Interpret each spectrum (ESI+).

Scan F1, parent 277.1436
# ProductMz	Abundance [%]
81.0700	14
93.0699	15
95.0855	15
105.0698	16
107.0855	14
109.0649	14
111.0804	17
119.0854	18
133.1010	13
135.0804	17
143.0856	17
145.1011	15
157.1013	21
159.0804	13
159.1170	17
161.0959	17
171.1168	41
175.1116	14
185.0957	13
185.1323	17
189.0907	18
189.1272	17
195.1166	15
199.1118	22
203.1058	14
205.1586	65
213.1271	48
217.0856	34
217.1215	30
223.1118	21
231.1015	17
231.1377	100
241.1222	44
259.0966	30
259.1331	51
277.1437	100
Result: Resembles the [M+H]+ spectrum of Psilostachyin B (C=C1C(=O)OC2C1CCC(C)=C1CCC(=O)OC12C, m/z 263.1278); the precursor differs by +CH2. So [M+H]+ of C16H20O4. The scaffold is a hypothesis. tR 6.6 min.
Peak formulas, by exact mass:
- 277.1437 precursor
- 259.1331 C16H19O3+
- 241.1222 C16H17O2+
- 231.1377 C15H19O2+
- 231.1015 C14H15O3+
- 217.1215 C14H17O2+
- 217.0856 C13H13O3+
- 213.1271 C15H17O+
- 203.1058 C13H15O2+
- 199.1118 C14H15O+
- 195.1166 C15H15+
- 189.1272 C13H17O+
- 189.0907 C12H13O2+
- 185.1323 C14H17+
- 185.0957 C13H13O+
- 175.1116 C12H15O+
- 171.1168 C13H15+
- 161.0959 C11H13O+
- 159.1170 C12H15+
- 159.0804 C11H11O+
- 157.1013 C12H13+
- 145.1011 C11H13+
- 143.0856 C11H11+
- 119.0854 C9H11+
- 109.0649 C7H9O+
- 107.0855 C8H11+
- 105.0698 C8H9+
- 95.0855 C7H11+
- 93.0699 C7H9+
- 81.0700 C6H9+

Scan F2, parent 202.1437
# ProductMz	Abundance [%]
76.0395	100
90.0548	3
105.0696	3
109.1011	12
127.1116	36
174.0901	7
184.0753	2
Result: Best structure, with high confidence: Capryloylglycine, CCCCCCCC(=O)NCC(=O)O (C10H19NO3, [M+H]+). Class: Carboxylic acids and derivatives. (p = 0.99). tR 6.9 min.
Peak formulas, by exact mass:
- 127.1116 C8H15O+ (*C(=O)CCCCCCC)
- 109.1011 C8H13+
- 76.0395 C2H6NO2+
Possible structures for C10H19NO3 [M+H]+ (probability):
- Capryloylglycine, CCCCCCCC(=O)NCC(=O)O: 0.99
- other: 0.01

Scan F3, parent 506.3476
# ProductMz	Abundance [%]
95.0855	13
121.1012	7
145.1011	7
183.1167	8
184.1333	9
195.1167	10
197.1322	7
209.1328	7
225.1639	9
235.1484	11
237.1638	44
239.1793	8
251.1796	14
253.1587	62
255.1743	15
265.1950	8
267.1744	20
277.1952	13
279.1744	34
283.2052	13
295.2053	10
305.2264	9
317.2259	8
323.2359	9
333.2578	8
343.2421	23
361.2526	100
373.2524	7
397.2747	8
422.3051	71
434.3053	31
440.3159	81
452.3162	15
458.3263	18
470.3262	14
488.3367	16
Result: Composition C29H48NO6+; not identified further. (p = 0.96). tR 7.1 min.
Peak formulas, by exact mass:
- 488.3367 C29H46NO5+
- 470.3262 C29H44NO4+
- 458.3263 C28H44NO4+
- 452.3162 C29H42NO3+
- 440.3159 C28H42NO3+
- 434.3053 C29H40NO2+
- 422.3051 C28H40NO2+
- 397.2747 C26H37O3+
- 373.2524 C27H33O+
- 361.2526 C26H33O+
- 343.2421 C26H31+
- 283.2052 C20H27O+
- 277.1952 C21H25+
- 267.1744 C19H23O+
- 265.1950 C20H25+
- 255.1743 C18H23O+
- 253.1587 C18H21O+
- 251.1796 C19H23+
- 239.1793 C18H23+
- 237.1638 C18H21+
- 235.1484 C18H19+
- 225.1639 C17H21+
- 209.1328 C16H17+
- 197.1322 C15H17+
- 195.1167 C15H15+
- 184.1333 C10H18NO2+
- 183.1167 C14H15+
- 145.1011 C11H13+
- 95.0855 C7H11+

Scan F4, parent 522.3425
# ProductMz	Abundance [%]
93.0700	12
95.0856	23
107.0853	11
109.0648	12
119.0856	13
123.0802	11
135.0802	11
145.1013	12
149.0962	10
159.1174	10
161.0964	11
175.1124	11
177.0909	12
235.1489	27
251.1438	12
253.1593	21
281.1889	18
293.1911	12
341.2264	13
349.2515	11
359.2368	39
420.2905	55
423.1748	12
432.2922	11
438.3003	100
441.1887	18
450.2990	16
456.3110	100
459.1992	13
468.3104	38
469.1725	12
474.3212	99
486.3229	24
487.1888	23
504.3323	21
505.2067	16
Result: Composition C29H48NO7+; not identified further. (p = 0.95). tR 6.4 min.
Peak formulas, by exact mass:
- 504.3323 C29H46NO6+
- 486.3229 C29H44NO5+
- 474.3212 C28H44NO5+
- 468.3104 C29H42NO4+
- 456.3110 C28H42NO4+
- 450.2990 C29H40NO3+
- 438.3003 C28H40NO3+
- 420.2905 C28H38NO2+
- 359.2368 C26H31O+
- 253.1593 C18H21O+
- 251.1438 C18H19O+
- 235.1489 C18H19+
- 177.0909 C11H13O2+
- 175.1124 C12H15O+
- 161.0964 C11H13O+
- 159.1174 C12H15+
- 149.0962 C10H13O+
- 145.1013 C11H13+
- 135.0802 C9H11O+
- 119.0856 C9H11+
- 109.0648 C7H9O+
- 107.0853 C8H11+
- 95.0856 C7H11+
- 93.0700 C7H9+

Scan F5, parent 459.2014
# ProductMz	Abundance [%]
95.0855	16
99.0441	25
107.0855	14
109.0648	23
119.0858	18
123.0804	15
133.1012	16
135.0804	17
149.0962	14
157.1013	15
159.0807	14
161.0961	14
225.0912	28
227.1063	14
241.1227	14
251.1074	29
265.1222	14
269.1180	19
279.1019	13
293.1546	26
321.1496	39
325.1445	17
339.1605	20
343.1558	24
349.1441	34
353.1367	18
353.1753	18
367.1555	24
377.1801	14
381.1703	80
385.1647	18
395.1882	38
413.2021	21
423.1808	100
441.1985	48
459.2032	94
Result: Composition C25H31O8+; not identified further. (p = 0.96). tR 5.9 min.
Peak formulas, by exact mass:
- 459.2032 precursor
- 423.1808 C25H27O6+
- 385.1647 C22H25O6+
- 381.1703 C23H25O5+
- 353.1753 C22H25O4+
- 349.1441 C22H21O4+
- 321.1496 C21H21O3+
- 293.1546 C20H21O2+
- 279.1019 C18H15O3+
- 269.1180 C17H17O3+
- 265.1222 C18H17O2+
- 251.1074 C17H15O2+
- 241.1227 C16H17O2+
- 227.1063 C15H15O2+
- 225.0912 C15H13O2+
- 161.0961 C11H13O+
- 159.0807 C11H11O+
- 157.1013 C12H13+
- 149.0962 C10H13O+
- 135.0804 C9H11O+
- 119.0858 C9H11+
- 109.0648 C7H9O+
- 107.0855 C8H11+
- 99.0441 C5H7O2+
- 95.0855 C7H11+

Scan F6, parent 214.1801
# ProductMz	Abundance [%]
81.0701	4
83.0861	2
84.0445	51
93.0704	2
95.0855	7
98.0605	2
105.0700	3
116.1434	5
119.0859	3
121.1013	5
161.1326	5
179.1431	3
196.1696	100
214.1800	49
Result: Likely formula C12H23NO2 ([M+H]+, ion C12H24NO2+). (p = 0.86). tR 7.8 min.
Peak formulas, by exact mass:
- 214.1800 precursor
- 196.1696 C12H22NO+
- 161.1326 C12H17+
- 116.1434 C7H18N+
- 95.0855 C7H11+
- 84.0445 C4H6NO+
- 81.0701 C6H9+

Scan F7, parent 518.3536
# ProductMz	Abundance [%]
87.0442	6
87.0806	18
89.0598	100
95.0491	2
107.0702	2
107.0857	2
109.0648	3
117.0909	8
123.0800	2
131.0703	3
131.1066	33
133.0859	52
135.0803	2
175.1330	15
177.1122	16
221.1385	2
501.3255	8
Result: Likely formula C23H48O11 ([M+NH4]+, ion C23H52NO11+). Class: Organooxygen compounds. (p = 0.98). tR 5.9 min.
Peak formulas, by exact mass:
- 501.3255 C23H49O11+
- 177.1122 C8H17O4+
- 175.1330 C9H19O3+
- 131.1066 C7H15O2+
- 117.0909 C6H13O2+
- 89.0598 C4H9O2+
- 87.0806 C5H11O+
- 87.0442 C4H7O2+
Possible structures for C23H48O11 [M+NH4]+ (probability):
- CCCOCCOCCOCCOCCOCCOCCOCCOCCOCCOCCO: 0.22
- CC(C)OCCOCCOCCOCCOCCOCCOCCOCCOCCOCCO: 0.18
- other: 0.60

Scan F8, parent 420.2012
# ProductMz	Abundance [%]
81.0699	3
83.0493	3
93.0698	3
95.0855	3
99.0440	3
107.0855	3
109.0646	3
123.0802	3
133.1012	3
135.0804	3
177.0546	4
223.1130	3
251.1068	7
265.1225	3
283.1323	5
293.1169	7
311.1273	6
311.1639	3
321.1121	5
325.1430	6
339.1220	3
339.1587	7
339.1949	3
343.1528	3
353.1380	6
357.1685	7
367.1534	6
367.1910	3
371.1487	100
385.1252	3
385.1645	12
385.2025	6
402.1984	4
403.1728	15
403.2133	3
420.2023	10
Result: Likely formula C22H26O7 ([M+NH4]+, ion C22H30NO7+). (p = 0.95). tR 6.9 min.
Peak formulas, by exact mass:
- 420.2023 precursor
- 385.1645 C22H25O6+
- 371.1487 C21H23O6+
- 367.1534 C22H23O5+
- 353.1380 C21H21O5+
- 339.1587 C21H23O4+
- 325.1430 C20H21O4+
- 321.1121 C20H17O4+
- 311.1273 C19H19O4+
- 293.1169 C19H17O3+
- 283.1323 C18H19O3+
- 177.0546 C10H9O3+

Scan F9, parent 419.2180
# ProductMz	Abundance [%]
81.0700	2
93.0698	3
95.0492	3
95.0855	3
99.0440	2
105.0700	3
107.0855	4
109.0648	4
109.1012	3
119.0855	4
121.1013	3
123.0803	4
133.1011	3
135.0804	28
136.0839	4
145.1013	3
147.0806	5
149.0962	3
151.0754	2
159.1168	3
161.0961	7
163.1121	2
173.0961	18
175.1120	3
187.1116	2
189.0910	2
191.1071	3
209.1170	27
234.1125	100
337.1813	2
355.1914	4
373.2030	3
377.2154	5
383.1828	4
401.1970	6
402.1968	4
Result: Likely formula C22H27NO6 ([M+NH4]+, ion C22H31N2O6+). (p = 0.94). tR 7.4 min.
Peak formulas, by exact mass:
- 234.1125 C13H16NO3+
- 209.1170 C12H17O3+
- 173.0961 C12H13O+
- 161.0961 C11H13O+
- 147.0806 C10H11O+
- 135.0804 C9H11O+
- 107.0855 C8H11+
Possible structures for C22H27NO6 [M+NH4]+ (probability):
- CC(C)(c1ccc(OCC(O)CO)cc1)c1ccc(OCC2CNC(=O)O2)cc1 (in silico): 0.19
- other: 0.81

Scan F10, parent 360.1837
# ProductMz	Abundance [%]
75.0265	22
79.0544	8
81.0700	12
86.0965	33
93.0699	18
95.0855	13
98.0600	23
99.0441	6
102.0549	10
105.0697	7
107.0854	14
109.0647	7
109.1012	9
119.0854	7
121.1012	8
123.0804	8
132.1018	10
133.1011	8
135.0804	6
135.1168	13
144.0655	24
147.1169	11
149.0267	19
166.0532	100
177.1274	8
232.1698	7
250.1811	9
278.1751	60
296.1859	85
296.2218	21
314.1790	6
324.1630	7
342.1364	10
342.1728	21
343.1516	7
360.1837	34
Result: Composition C17H30NO5S+; not identified further. (p = 0.93). tR 6.7 min.
Peak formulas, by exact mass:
- 360.1837 precursor
- 342.1728 C17H28NO4S+
- 324.1630 C17H26NO3S+
- 314.1790 C16H28NO3S+
- 296.2218 C17H30NO3+
- 296.1859 C16H26NO4+
- 278.1751 C16H24NO3+
- 250.1811 C15H24NO2+
- 232.1698 C15H22NO+
- 177.1274 C12H17O+
- 166.0532 C5H12NO3S+
- 149.0267 C5H9O3S+
- 147.1169 C11H15+
- 144.0655 C6H10NO3+
- 135.1168 C10H15+
- 135.0804 C9H11O+
- 132.1018 C6H14NO2+
- 119.0854 C9H11+
- 109.1012 C8H13+
- 109.0647 C7H9O+
- 107.0854 C8H11+
- 105.0697 C8H9+
- 102.0549 C4H8NO2+
- 99.0441 C5H7O2+
- 98.0600 C5H8NO+
- 95.0855 C7H11+
- 93.0699 C7H9+
- 86.0965 C5H12N+
- 81.0700 C6H9+
- 79.0544 C6H7+
- 75.0265 C3H7S+
Possible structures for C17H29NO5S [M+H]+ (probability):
- CCC=CCC1C(O)CCC1CC(=O)NC(CCS(C)=O)C(=O)O (in silico): 0.13
- other: 0.87

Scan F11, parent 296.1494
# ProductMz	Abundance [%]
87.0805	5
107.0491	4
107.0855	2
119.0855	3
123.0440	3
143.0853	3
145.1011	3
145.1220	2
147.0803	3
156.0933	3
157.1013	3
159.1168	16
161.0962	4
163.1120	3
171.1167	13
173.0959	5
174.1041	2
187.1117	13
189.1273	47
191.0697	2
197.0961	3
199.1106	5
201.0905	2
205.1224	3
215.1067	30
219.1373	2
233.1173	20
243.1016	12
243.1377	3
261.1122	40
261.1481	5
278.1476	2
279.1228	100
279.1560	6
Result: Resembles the [M+NH4]+ spectrum of Ambrosic acid (C=C(C(=O)O)C1CC2(C)C(=O)CCC23OC1CC3C, m/z 282.1700); the precursor differs by +O -H2. Ion C15H22NO5+, neutral C15H18O5. The formula is firmer than the structure. tR 6.7 min.
Peak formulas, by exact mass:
- 279.1228 C15H19O5+
- 261.1122 C15H17O4+
- 243.1016 C15H15O3+
- 233.1173 C14H17O3+
- 219.1373 C14H19O2+
- 215.1067 C14H15O2+
- 205.1224 C13H17O2+
- 201.0905 C13H13O2+
- 197.0961 C14H13O+
- 191.0697 C11H11O3+
- 187.1117 C13H15O+
- 173.0959 C12H13O+
- 161.0962 C11H13O+
- 159.1168 C12H15+
- 157.1013 C12H13+
- 147.0803 C10H11O+
- 145.1011 C11H13+
- 143.0853 C11H11+
- 123.0440 C7H7O2+
- 119.0855 C9H11+
- 107.0855 C8H11+

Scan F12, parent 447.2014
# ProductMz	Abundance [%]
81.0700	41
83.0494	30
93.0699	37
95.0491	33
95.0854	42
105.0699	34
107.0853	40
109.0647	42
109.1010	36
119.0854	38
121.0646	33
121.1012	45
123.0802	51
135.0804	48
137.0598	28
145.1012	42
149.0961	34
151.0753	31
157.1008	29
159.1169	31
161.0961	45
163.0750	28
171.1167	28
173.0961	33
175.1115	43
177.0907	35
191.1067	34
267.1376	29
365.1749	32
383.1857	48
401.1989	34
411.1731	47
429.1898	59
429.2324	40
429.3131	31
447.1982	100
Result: Likely formula C24H30O8 ([M+H]+, ion C24H31O8+). (p = 0.84). tR 6.8 min.
Peak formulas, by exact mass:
- 447.1982 precursor
- 429.1898 C24H29O7+
- 383.1857 C23H27O5+
- 365.1749 C23H25O4+
- 267.1376 C18H19O2+
- 191.1067 C12H15O2+
- 177.0907 C11H13O2+
- 175.1115 C12H15O+
- 173.0961 C12H13O+
- 171.1167 C13H15+
- 163.0750 C10H11O2+
- 161.0961 C11H13O+
- 159.1169 C12H15+
- 157.1008 C12H13+
- 151.0753 C9H11O2+
- 149.0961 C10H13O+
- 145.1012 C11H13+
- 137.0598 C8H9O2+
- 135.0804 C9H11O+
- 121.0646 C8H9O+
- 119.0854 C9H11+
- 109.1010 C8H13+
- 109.0647 C7H9O+
- 107.0853 C8H11+
- 105.0699 C8H9+
- 95.0854 C7H11+
- 95.0491 C6H7O+
- 93.0699 C7H9+
- 83.0494 C5H7O+
- 81.0700 C6H9+

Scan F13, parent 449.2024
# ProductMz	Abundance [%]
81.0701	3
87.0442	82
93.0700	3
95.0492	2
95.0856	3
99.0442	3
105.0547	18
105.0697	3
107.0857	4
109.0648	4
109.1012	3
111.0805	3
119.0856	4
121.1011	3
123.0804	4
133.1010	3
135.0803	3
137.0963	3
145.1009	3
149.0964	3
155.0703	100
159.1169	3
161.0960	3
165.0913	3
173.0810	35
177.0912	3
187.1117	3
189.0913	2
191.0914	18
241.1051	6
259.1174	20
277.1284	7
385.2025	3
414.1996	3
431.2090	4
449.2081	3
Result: Composition C20H33O11+; not identified further. Class: Carboxylic acids and derivatives. (p = 1.00). tR 7.3 min.
Peak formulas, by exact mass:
- 277.1284 C12H21O7+
- 259.1174 C12H19O6+
- 191.0914 C8H15O5+
- 173.0810 C8H13O4+
- 155.0703 C8H11O3+
- 107.0857 C8H11+
- 105.0547 C4H9O3+
- 87.0442 C4H7O2+

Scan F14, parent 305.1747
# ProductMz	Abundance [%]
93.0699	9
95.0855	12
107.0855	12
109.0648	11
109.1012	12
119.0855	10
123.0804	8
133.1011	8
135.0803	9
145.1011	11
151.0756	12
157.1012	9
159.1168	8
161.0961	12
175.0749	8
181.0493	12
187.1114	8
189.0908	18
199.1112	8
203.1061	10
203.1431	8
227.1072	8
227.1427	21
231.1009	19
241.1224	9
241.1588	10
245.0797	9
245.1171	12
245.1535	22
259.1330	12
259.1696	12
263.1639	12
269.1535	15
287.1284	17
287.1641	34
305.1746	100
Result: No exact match. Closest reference: parthenolide, C=C1C(=O)OC2C1CCC(C)=CCCC1(C)OC21 ([M+H]+ 249.1485), shifted by +56.0262 (+C3H4O). Ion C18H25O4+, neutral C18H24O4. The scaffold is a hypothesis. tR 6.9 min.
Peak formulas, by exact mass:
- 305.1746 precursor
- 287.1641 C18H23O3+
- 269.1535 C18H21O2+
- 259.1696 C17H23O2+
- 259.1330 C16H19O3+
- 245.1535 C16H21O2+
- 245.1171 C15H17O3+
- 241.1588 C17H21O+
- 231.1009 C14H15O3+
- 227.1427 C16H19O+
- 227.1072 C15H15O2+
- 203.1431 C14H19O+
- 203.1061 C13H15O2+
- 199.1112 C14H15O+
- 189.0908 C12H13O2+
- 187.1114 C13H15O+
- 175.0749 C11H11O2+
- 161.0961 C11H13O+
- 159.1168 C12H15+
- 157.1012 C12H13+
- 151.0756 C9H11O2+
- 145.1011 C11H13+
- 135.0803 C9H11O+
- 119.0855 C9H11+
- 109.1012 C8H13+
- 109.0648 C7H9O+
- 107.0855 C8H11+
- 95.0855 C7H11+
- 93.0699 C7H9+

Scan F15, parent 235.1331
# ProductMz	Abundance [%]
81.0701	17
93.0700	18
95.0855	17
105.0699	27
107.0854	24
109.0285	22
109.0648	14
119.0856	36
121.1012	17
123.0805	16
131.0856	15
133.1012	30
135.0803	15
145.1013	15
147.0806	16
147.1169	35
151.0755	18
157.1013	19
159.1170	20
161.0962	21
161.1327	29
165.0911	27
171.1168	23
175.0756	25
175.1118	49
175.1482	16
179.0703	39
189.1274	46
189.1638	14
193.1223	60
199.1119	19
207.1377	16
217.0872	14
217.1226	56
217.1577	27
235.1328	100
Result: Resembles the [M+H]+ spectrum of Terrecyclic Acid (C=C1C(=O)CC2C3CCC(C(=O)O)C12CC3(C)C, m/z 249.1485); the precursor differs by -CH2. So [M+H]+ of C14H18O3. The link is tentative. tR 7.5 min.
Peak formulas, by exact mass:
- 235.1328 precursor
- 217.1226 C14H17O2+
- 207.1377 C13H19O2+
- 199.1119 C14H15O+
- 193.1223 C12H17O2+
- 189.1274 C13H17O+
- 179.0703 C10H11O3+
- 175.1118 C12H15O+
- 175.0756 C11H11O2+
- 171.1168 C13H15+
- 165.0911 C10H13O2+
- 161.1327 C12H17+
- 161.0962 C11H13O+
- 159.1170 C12H15+
- 157.1013 C12H13+
- 151.0755 C9H11O2+
- 147.1169 C11H15+
- 147.0806 C10H11O+
- 145.1013 C11H13+
- 131.0856 C10H11+
- 119.0856 C9H11+
- 109.0648 C7H9O+
- 107.0854 C8H11+
- 105.0699 C8H9+
- 95.0855 C7H11+
- 93.0700 C7H9+
- 81.0701 C6H9+

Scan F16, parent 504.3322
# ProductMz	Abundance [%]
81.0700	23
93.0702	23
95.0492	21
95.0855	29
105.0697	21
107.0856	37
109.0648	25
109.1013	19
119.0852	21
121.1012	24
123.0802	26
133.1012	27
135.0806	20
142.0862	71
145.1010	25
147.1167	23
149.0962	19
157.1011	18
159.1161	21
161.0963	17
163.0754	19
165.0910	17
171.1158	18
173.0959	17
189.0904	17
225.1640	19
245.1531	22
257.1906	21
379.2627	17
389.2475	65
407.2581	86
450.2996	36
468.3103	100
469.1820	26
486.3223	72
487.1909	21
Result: Composition C29H46NO6+; not identified further. (p = 0.99). tR 6.2 min.
Peak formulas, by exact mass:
- 486.3223 C29H44NO5+
- 468.3103 C29H42NO4+
- 450.2996 C29H40NO3+
- 407.2581 C27H35O3+
- 389.2475 C27H33O2+
- 379.2627 C26H35O2+
- 257.1906 C18H25O+
- 245.1531 C16H21O2+
- 225.1640 C17H21+
- 189.0904 C12H13O2+
- 173.0959 C12H13O+
- 165.0910 C10H13O2+
- 163.0754 C10H11O2+
- 161.0963 C11H13O+
- 159.1161 C12H15+
- 157.1011 C12H13+
- 149.0962 C10H13O+
- 147.1167 C11H15+
- 145.1010 C11H13+
- 142.0862 C7H12NO2+
- 135.0806 C9H11O+
- 119.0852 C9H11+
- 109.1013 C8H13+
- 109.0648 C7H9O+
- 107.0856 C8H11+
- 105.0697 C8H9+
- 95.0855 C7H11+
- 95.0492 C6H7O+
- 93.0702 C7H9+
- 81.0700 C6H9+

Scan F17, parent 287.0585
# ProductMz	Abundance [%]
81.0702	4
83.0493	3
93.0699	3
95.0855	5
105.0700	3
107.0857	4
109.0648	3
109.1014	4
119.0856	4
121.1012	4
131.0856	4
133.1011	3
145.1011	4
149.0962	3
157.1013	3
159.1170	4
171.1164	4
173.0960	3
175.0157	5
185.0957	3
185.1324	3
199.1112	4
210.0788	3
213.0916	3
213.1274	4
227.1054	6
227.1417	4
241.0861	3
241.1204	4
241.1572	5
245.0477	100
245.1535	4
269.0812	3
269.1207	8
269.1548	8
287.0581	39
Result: Composition C15H12ClN2O2+; not identified further. (p = 0.99). tR 7.6 min.
Peak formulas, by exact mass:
- 287.0581 precursor
- 245.0477 C13H10ClN2O+

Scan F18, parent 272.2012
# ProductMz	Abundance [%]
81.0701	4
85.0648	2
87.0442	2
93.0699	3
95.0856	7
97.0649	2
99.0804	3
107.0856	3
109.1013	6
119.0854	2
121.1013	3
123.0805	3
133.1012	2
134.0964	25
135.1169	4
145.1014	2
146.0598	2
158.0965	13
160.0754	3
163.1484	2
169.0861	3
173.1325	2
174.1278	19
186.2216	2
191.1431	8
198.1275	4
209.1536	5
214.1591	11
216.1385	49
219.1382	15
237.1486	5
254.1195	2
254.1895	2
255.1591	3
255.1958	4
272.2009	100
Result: Tentative composition C18H26NO+. (p = 0.88). tR 7.9 min.
Peak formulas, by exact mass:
- 272.2009 precursor
- 254.1895 C18H24N+
- 216.1385 C14H18NO+
- 214.1591 C15H20N+
- 198.1275 C14H16N+
- 191.1431 C13H19O+
- 174.1278 C12H16N+
- 173.1325 C13H17+
- 160.0754 C10H10NO+
- 158.0965 C11H12N+
- 135.1169 C10H15+
- 134.0964 C9H12N+
- 109.1013 C8H13+
- 107.0856 C8H11+
- 99.0804 C6H11O+
- 95.0856 C7H11+
- 93.0699 C7H9+
- 81.0701 C6H9+

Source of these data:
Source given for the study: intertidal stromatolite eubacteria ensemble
MS platform: Q Exactive
Preparation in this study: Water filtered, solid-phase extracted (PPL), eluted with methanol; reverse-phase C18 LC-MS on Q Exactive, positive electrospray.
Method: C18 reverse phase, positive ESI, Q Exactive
Site: S5
Material: pool water (dissolved organic matter)
Setting: stromatolite barrage pool
Project: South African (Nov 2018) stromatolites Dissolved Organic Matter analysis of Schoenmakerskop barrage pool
